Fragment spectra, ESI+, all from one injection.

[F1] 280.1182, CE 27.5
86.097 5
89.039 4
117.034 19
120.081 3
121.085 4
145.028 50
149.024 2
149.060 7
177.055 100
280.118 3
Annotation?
The ion is C14H18NO5+.
Peak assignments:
  86.097 = C5H12N+
  117.034 = C8H5O+
  145.028 = C9H5O2+
  149.060 = C9H9O2+
  177.055 = C10H9O3+
  280.118 = C14H18NO5+ precursor

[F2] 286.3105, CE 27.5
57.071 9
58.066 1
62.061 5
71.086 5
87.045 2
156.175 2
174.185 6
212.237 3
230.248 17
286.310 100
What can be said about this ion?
Ion C18H40NO+, likely [M+H]+ of C18H39NO; structure open. Class: Organonitrogen compounds.
Peak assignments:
  57.071 = C4H9+
  58.066 = C3H8N+
  62.061 = C2H8NO+
  71.086 = C5H11+
  156.175 = C10H22N+
  174.185 = C10H24NO+
  212.237 = C14H30N+ loss of C4H10O
  230.248 = C14H32NO+ loss of C4H8
  286.310 = C18H40NO+ precursor

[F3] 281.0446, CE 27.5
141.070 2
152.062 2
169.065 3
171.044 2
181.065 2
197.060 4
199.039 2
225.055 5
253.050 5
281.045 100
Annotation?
Ion C16H9O5+, likely [M+H]+ of C16H8O5; structure open.
Peak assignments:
  181.065 = C13H9O+ loss of C3O4
  197.060 = C13H9O2+ loss of C3O3
  199.039 = C12H7O3+ loss of C4H2O2
  225.055 = C14H9O3+ loss of C2O2
  253.050 = C15H9O4+ loss of CO
  281.045 = C16H9O5+ precursor

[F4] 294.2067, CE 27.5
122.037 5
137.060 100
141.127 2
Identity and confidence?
The ion is C17H28NO3+.
Peak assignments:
  137.060 = C8H9O2+

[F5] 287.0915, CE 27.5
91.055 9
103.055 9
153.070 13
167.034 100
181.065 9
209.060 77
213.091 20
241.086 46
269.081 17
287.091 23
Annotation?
Ion C16H15O5+, likely [M+H]+ of C16H14O5; structure open. Class: Flavonoids.
Peak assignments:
  91.055 = C7H7+
  103.055 = C8H7+
  153.070 = C12H9+
  167.034 = C8H7O4+
  181.065 = C13H9O+
  209.060 = C14H9O2+ loss of C2H6O3
  213.091 = C14H13O2+ loss of C2H2O3
  241.086 = C15H13O3+ loss of CH2O2
  269.081 = C16H13O4+ loss of H2O
  287.091 = C16H15O5+ precursor

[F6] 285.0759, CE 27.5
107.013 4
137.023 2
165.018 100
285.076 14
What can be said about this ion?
Ion C16H13O5+, likely [M+H]+ of C16H12O5; structure open.
Structure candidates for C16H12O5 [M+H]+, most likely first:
  O=C1CC(c2ccccc2O)Oc2cc3c(cc21)OCO3 (in silico) (0.11)
  O=C(C=Cc1ccccc1O)c1ccc2c(c1O)OCO2 (in silico) (0.03)
  not listed (0.86)
Peak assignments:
  165.018 = C8H5O4+
  285.076 = C16H13O5+ precursor

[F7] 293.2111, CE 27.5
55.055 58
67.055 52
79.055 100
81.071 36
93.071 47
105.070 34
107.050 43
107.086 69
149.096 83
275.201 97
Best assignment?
Ion C18H29O3+, likely [M+H]+ of C18H28O3; structure open.
Peak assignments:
  55.055 = C4H7+
  67.055 = C5H7+
  79.055 = C6H7+
  81.071 = C6H9+
  93.071 = C7H9+
  105.070 = C8H9+
  107.050 = C7H7O+
  107.086 = C8H11+
  149.096 = C10H13O+
  275.201 = C18H27O2+ loss of H2O

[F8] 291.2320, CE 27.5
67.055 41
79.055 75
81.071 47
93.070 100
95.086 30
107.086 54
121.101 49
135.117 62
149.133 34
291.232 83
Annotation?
The ion is C19H31O2+. Class: Fatty Acyls.
Peak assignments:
  67.055 = C5H7+
  79.055 = C6H7+
  81.071 = C6H9+
  93.070 = C7H9+
  95.086 = C7H11+
  107.086 = C8H11+
  121.101 = C9H13+
  135.117 = C10H15+
  149.133 = C11H17+
  291.232 = C19H31O2+ precursor

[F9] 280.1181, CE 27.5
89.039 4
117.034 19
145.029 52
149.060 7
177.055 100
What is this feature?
The ion is C14H18NO5+.
Peak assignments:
  89.039 = C7H5+
  117.034 = C8H5O+
  145.029 = C9H5O2+
  149.060 = C9H9O2+
  177.055 = C10H9O3+

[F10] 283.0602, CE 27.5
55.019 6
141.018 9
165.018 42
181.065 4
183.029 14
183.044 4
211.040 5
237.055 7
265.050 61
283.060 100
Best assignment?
Ion C16H11O5+, likely [M+H]+ of C16H10O5; structure open.
Peak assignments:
  55.019 = C3H3O+
  141.018 = C6H5O4+
  165.018 = C8H5O4+
  181.065 = C13H9O+
  183.029 = C8H7O5+
  183.044 = C12H7O2+
  211.040 = C13H7O3+ loss of C3H4O2
  237.055 = C15H9O3+ loss of CH2O2
  265.050 = C16H9O4+ loss of H2O
  283.060 = C16H11O5+ precursor

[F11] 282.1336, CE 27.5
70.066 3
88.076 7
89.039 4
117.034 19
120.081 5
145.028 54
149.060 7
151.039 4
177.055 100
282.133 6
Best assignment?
The ion is C14H20NO5+. Class: Cinnamic acids and derivatives.
Peak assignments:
  88.076 = C4H10NO+
  89.039 = C7H5+
  117.034 = C8H5O+
  120.081 = C8H10N+
  145.028 = C9H5O2+
  149.060 = C9H9O2+
  151.039 = C8H7O3+
  177.055 = C10H9O3+
  282.133 = C14H20NO5+ precursor

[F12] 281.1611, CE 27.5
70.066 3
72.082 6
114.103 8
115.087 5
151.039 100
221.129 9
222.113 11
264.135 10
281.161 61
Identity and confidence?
Ion C13H21N4O3+, likely [M+H]+ of C13H20N4O3; structure open.
Structure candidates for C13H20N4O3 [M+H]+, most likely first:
  COc1cc(C(=O)NCCCCNC(=N)N)ccc1O (in silico) (0.10)
  not listed (0.90)
Peak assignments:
  72.082 = C4H10N+
  114.103 = C5H12N3+
  115.087 = C5H11N2O+
  151.039 = C8H7O3+
  221.129 = C12H17N2O2+ loss of CH4N2O
  222.113 = C12H16NO3+ loss of CH5N3
  264.135 = C13H18N3O3+ loss of NH3
  281.161 = C13H21N4O3+ precursor

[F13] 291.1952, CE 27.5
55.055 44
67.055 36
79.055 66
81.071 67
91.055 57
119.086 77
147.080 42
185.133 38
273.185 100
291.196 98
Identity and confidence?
The ion is C18H27O3+.
Peak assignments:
  55.055 = C4H7+
  67.055 = C5H7+
  79.055 = C6H7+
  81.071 = C6H9+
  91.055 = C7H7+
  119.086 = C9H11+
  147.080 = C10H11O+
  185.133 = C14H17+
  273.185 = C18H25O2+ loss of H2O
  291.196 = C18H27O3+ precursor

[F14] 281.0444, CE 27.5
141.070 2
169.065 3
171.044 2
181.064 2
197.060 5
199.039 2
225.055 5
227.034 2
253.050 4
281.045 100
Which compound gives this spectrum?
Ion C16H9O5+, likely [M+H]+ of C16H8O5; structure open.
Peak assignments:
  181.064 = C13H9O+ loss of C3O4
  197.060 = C13H9O2+ loss of C3O3
  199.039 = C12H7O3+ loss of C4H2O2
  225.055 = C14H9O3+ loss of C2O2
  227.034 = C13H7O4+ loss of C3H2O
  253.050 = C15H9O4+ loss of CO
  281.045 = C16H9O5+ precursor

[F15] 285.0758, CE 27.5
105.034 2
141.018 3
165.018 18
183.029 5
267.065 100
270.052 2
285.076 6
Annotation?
Ion C16H13O5+, likely [M+H]+ of C16H12O5; structure open.
Structure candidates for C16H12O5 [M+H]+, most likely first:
  5,7-dihydroxy-6-(hydroxymethyl)-2-phenylchromen-4-one, O=c1cc(-c2ccccc2)oc2cc(O)c(CO)c(O)c12 (in silico) (0.11)
  not listed (0.89)
Peak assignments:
  165.018 = C8H5O4+
  183.029 = C8H7O5+
  267.065 = C16H11O4+ loss of H2O
  285.076 = C16H13O5+ precursor

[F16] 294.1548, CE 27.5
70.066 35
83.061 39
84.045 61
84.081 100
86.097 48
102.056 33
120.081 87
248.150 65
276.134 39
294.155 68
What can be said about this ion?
Ion C12H24NO7+, likely [M+H]+ of C12H23NO7; structure open.
Structure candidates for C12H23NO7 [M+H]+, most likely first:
  CC(C)CC(NC(C=O)C(O)C(O)C(O)CO)C(=O)O (0.10)
  CCC(C)C(NC(C=O)C(O)C(O)C(O)CO)C(=O)O (in silico) (0.06)
  Fructosyl isoleucine, CCC(C)C(NC1(CO)OC(CO)C(O)C1O)C(=O)O (0.05)
  Fructosyl leucine, CC(C)CC(NC1(CO)OC(CO)C(O)C1O)C(=O)O (0.04)
  not listed (0.75)
Peak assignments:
  70.066 = C4H8N+
  84.045 = C4H6NO+
  84.081 = C5H10N+
  86.097 = C5H12N+
  102.056 = C4H8NO2+
  120.081 = C8H10N+
  248.150 = C11H22NO5+ loss of CH2O2
  294.155 = C12H24NO7+ precursor

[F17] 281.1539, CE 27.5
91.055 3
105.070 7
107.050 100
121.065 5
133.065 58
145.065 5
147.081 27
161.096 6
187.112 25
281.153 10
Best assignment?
The ion is C19H21O2+.
Peak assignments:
  105.070 = C8H9+
  107.050 = C7H7O+
  121.065 = C8H9O+
  133.065 = C9H9O+
  145.065 = C10H9O+
  147.081 = C10H11O+
  161.096 = C11H13O+
  187.112 = C13H15O+ loss of C6H6O
  281.153 = C19H21O2+ precursor

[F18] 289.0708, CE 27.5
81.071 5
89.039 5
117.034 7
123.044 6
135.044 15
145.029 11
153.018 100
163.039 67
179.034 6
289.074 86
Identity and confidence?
[M+H]+ of Eriodictyol (C15H12O6); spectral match. O=C1CC(c2ccc(O)c(O)c2)Oc2cc(O)cc(O)c21 Could also be O=C1c2cc(O)cc(O)c2OCC1c1ccc(O)c(O)c1.
Peak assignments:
  89.039 = C7H5+
  117.034 = C8H5O+
  123.044 = C7H7O2+
  135.044 = C8H7O2+
  145.029 = C9H5O2+
  153.018 = C7H5O4+
  163.039 = C9H7O3+
  179.034 = C9H7O4+
  289.074 = C15H13O6+ precursor

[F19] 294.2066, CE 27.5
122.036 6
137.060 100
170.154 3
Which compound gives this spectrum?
The ion is C17H28NO3+. Class: Phenols.
Peak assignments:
  137.060 = C8H9O2+

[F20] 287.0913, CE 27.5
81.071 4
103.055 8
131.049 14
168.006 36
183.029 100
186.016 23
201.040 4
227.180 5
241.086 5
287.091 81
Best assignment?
C16H14O5, [M+H]+: Dihydrooroxylin A or an isomer (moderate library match). COc1c(O)cc2c(c1O)C(=O)CC(c1ccccc1)O2.
Peak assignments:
  103.055 = C8H7+
  131.049 = C9H7O+
  168.006 = C7H4O5+•
  183.029 = C8H7O5+
  287.091 = C16H15O5+ precursor

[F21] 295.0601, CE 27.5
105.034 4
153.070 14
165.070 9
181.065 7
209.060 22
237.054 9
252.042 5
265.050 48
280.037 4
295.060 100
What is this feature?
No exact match. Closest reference: Pseudobaptigenin, O=c1c(-c2ccc3c(c2)OCO3)coc2cc(O)ccc12 ([M+H]+ 283.0601), shifted by +12.0000 (+C). (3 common, 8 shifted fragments) Likely C17H10O5, observed as [M+H]+. Treat the relationship as a lead only.
Peak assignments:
  165.070 = C13H9+
  181.065 = C13H9O+
  209.060 = C14H9O2+ loss of C3H2O3
  237.054 = C15H9O3+ loss of C2H2O2
  265.050 = C16H9O4+ loss of CH2O
  295.060 = C17H11O5+ precursor

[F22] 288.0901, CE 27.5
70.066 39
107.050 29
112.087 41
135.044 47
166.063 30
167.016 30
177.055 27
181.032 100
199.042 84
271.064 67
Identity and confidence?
The ion is C12H18NO5S+. Class: Carboxylic acids and derivatives.
Peak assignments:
  70.066 = C4H8N+
  107.050 = C7H7O+
  135.044 = C8H7O2+
  166.063 = C9H10O3+•
  167.016 = C8H7O2S+
  177.055 = C10H9O3+
  181.032 = C9H9O2S+
  199.042 = C9H11O3S+ loss of C3H7NO2
  271.064 = C12H15O5S+ loss of NH3

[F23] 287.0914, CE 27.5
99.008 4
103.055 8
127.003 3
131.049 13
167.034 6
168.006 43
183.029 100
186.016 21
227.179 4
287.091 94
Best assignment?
Formula C16H14O5, ion [M+H]+. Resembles Dihydrooroxylin A (COc1c(O)cc2c(c1O)C(=O)CC(c1ccccc1)O2) but not peak for peak; possibly an isomer. Class: Flavonoids.
Peak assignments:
  99.008 = C4H3O3+
  103.055 = C8H7+
  127.003 = C5H3O4+
  131.049 = C9H7O+
  168.006 = C7H4O5+•
  183.029 = C8H7O5+
  287.091 = C16H15O5+ precursor

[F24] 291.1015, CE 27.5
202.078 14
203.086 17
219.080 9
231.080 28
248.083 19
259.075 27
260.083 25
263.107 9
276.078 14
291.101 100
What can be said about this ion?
The ion is C19H15O3+.
Peak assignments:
  202.078 = C16H10+•
  203.086 = C16H11+ loss of C3H4O3
  219.080 = C16H11O+ loss of C3H4O2
  231.080 = C17H11O+ loss of C2H4O2
  248.083 = C17H12O2+•
  259.075 = C18H11O2+ loss of CH4O
  260.083 = C18H12O2+•
  263.107 = C18H15O2+ loss of CO
  276.078 = C18H12O3+•
  291.101 = C19H15O3+ precursor

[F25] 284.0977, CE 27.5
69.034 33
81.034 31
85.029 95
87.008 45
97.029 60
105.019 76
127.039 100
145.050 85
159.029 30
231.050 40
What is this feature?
Ion C9H18NO9+, likely [M+NH4]+ of C9H14O9; structure open.
Structure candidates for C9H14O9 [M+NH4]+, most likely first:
  O=C(O)CC(=O)OCC1OC(O)C(O)C(O)C1O (0.38)
  not listed (0.62)
Peak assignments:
  69.034 = C4H5O+
  81.034 = C5H5O+
  85.029 = C4H5O2+
  87.008 = C3H3O3+
  97.029 = C5H5O2+
  105.019 = C3H5O4+
  127.039 = C6H7O3+
  145.050 = C6H9O4+
  159.029 = C6H7O5+
  231.050 = C9H11O7+ loss of 2 H2O + NH3

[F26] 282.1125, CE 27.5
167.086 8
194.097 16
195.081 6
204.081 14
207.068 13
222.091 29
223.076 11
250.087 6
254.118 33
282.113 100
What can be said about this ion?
Ion C17H16NO3+, likely [M+H]+ of C17H15NO3; structure open.
Peak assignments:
  167.086 = C13H11+
  194.097 = C14H12N+ loss of C3H4O3
  195.081 = C14H11O+ loss of C3H5NO2
  204.081 = C15H10N+ loss of C2H6O3
  207.068 = C14H9NO+•
  222.091 = C15H12NO+ loss of C2H4O2
  223.076 = C15H11O2+ loss of C2H5NO
  250.087 = C16H12NO2+ loss of CH4O
  254.118 = C16H16NO2+ loss of CO
  282.113 = C17H16NO3+ precursor

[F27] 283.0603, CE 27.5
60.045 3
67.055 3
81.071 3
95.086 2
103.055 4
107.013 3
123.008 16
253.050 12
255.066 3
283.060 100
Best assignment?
Ion C16H11O5+, likely [M+H]+ of C16H10O5; structure open.
Structure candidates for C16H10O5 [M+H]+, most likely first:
  Cochliophilin A, O=c1cc(-c2ccccc2)oc2cc3c(c(O)c12)OCO3 (0.23)
  not listed (0.77)
Peak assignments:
  103.055 = C8H7+
  253.050 = C15H9O4+ loss of CH2O
  255.066 = C15H11O4+ loss of CO
  283.060 = C16H11O5+ precursor

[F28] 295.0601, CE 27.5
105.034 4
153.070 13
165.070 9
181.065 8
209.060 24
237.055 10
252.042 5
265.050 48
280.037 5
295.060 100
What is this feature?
The ion is C17H11O5+.
Peak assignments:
  105.034 = C7H5O+
  165.070 = C13H9+
  181.065 = C13H9O+
  209.060 = C14H9O2+ loss of C3H2O3
  237.055 = C15H9O3+ loss of C2H2O2
  252.042 = C15H8O4+•
  265.050 = C16H9O4+ loss of CH2O
  295.060 = C17H11O5+ precursor

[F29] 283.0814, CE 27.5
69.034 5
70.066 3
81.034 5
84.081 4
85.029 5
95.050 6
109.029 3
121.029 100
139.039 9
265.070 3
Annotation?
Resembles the [M+H-H2O]+ spectrum of Glucopyranose, 1-O-[(2E)-3-(2-hydroxyphenyl)-1-oxo-2-propen-1-yl]- (O=C(C=Cc1ccccc1O)OC1OC(CO)C(O)C(O)C1O, m/z 309.0969); the precursor differs by -C2H2. (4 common, 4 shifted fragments) Ion formula C13H15O7+. Treat the relationship as a lead only.
Peak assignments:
  69.034 = C4H5O+
  81.034 = C5H5O+
  85.029 = C4H5O2+
  109.029 = C6H5O2+
  121.029 = C7H5O2+
  139.039 = C7H7O3+
  265.070 = C13H13O6+ loss of H2O

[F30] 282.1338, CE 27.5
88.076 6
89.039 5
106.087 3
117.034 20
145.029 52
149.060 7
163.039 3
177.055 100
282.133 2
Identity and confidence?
The ion is C14H20NO5+. Class: Cinnamic acids and derivatives.
Peak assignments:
  88.076 = C4H10NO+
  89.039 = C7H5+
  117.034 = C8H5O+
  145.029 = C9H5O2+
  149.060 = C9H9O2+
  177.055 = C10H9O3+
  282.133 = C14H20NO5+ precursor

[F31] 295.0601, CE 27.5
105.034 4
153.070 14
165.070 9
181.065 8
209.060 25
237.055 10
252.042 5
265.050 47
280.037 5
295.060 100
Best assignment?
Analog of Pseudobaptigenin (O=c1c(-c2ccc3c(c2)OCO3)coc2cc(O)ccc12); mass difference +12.0000, +C. (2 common, 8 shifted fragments) Formula C17H10O5, [M+H]+. The formula is firmer than the structure.
Peak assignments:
  165.070 = C13H9+
  181.065 = C13H9O+
  209.060 = C14H9O2+ loss of C3H2O3
  237.055 = C15H9O3+ loss of C2H2O2
  265.050 = C16H9O4+ loss of CH2O
  295.060 = C17H11O5+ precursor

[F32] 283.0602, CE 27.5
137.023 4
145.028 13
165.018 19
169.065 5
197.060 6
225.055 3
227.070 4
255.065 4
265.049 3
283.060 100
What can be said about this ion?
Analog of 7,8,2'-Trihydroxyflavone (O=c1cc(-c2ccccc2O)oc2c(O)c(O)ccc12); mass difference +12.0000, +C. 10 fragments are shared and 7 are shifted. Formula C16H10O5, [M+H]+. The scaffold is a hypothesis.
Peak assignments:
  137.023 = C7H5O3+
  145.028 = C9H5O2+
  165.018 = C8H5O4+
  169.065 = C12H9O+
  197.060 = C13H9O2+ loss of C3H2O3
  225.055 = C14H9O3+ loss of C2H2O2
  227.070 = C14H11O3+ loss of C2O2
  255.065 = C15H11O4+ loss of CO
  265.049 = C16H9O4+ loss of H2O
  283.060 = C16H11O5+ precursor

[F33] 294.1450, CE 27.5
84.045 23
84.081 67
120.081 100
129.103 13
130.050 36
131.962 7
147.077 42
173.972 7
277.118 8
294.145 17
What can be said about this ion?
Level 3: C14H19N3O4 | [M+H]+ | Phe-Gln or isomer | NC(=O)CCC(NC(=O)C(N)Cc1ccccc1)C(=O)O.
Peak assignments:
  84.045 = C4H6NO+
  84.081 = C5H10N+
  120.081 = C8H10N+
  129.103 = C6H13N2O+
  130.050 = C5H8NO3+
  147.077 = C5H11N2O3+
  277.118 = C14H17N2O4+ loss of NH3
  294.145 = C14H20N3O4+ precursor

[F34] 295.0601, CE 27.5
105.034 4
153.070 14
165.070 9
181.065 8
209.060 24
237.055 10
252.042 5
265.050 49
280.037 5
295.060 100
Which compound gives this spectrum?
The ion is C17H11O5+.
Peak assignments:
  105.034 = C7H5O+
  165.070 = C13H9+
  181.065 = C13H9O+
  209.060 = C14H9O2+ loss of C3H2O3
  237.055 = C15H9O3+ loss of C2H2O2
  252.042 = C15H8O4+•
  265.050 = C16H9O4+ loss of CH2O
  295.060 = C17H11O5+ precursor

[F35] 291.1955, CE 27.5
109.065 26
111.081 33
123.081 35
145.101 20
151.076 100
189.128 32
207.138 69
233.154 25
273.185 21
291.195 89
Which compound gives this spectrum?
The ion is C18H27O3+.
Peak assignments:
  109.065 = C7H9O+
  111.081 = C7H11O+
  123.081 = C8H11O+
  145.101 = C11H13+
  151.076 = C9H11O2+
  189.128 = C13H17O+
  207.138 = C13H19O2+ loss of C5H8O
  233.154 = C15H21O2+ loss of C3H6O
  273.185 = C18H25O2+ loss of H2O
  291.195 = C18H27O3+ precursor

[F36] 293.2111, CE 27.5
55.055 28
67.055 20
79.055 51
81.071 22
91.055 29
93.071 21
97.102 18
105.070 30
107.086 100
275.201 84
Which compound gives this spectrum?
The ion is C18H29O3+.
Peak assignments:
  55.055 = C4H7+
  67.055 = C5H7+
  79.055 = C6H7+
  81.071 = C6H9+
  91.055 = C7H7+
  93.071 = C7H9+
  97.102 = C7H13+
  105.070 = C8H9+
  107.086 = C8H11+
  275.201 = C18H27O2+ loss of H2O

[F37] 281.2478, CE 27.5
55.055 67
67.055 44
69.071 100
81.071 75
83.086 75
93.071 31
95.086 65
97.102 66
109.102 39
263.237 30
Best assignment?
The ion is C18H33O2+. Class: Fatty Acyls.
Peak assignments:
  55.055 = C4H7+
  67.055 = C5H7+
  69.071 = C5H9+
  81.071 = C6H9+
  83.086 = C6H11+
  93.071 = C7H9+
  95.086 = C7H11+
  97.102 = C7H13+
  109.102 = C8H13+
  263.237 = C18H31O+ loss of H2O

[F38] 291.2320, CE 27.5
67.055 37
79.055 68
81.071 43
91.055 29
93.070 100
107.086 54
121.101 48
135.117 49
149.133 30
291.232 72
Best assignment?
The ion is C19H31O2+. Class: Fatty Acyls.
Peak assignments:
  67.055 = C5H7+
  79.055 = C6H7+
  81.071 = C6H9+
  91.055 = C7H7+
  93.070 = C7H9+
  107.086 = C8H11+
  121.101 = C9H13+
  135.117 = C10H15+
  149.133 = C11H17+
  291.232 = C19H31O2+ precursor

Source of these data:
Organism listed for the study: Bassia scoparia
Instrument: Q Exactive
Title: Reference metabolome of Bassia scoparia, several tissues, redundant spectra removed
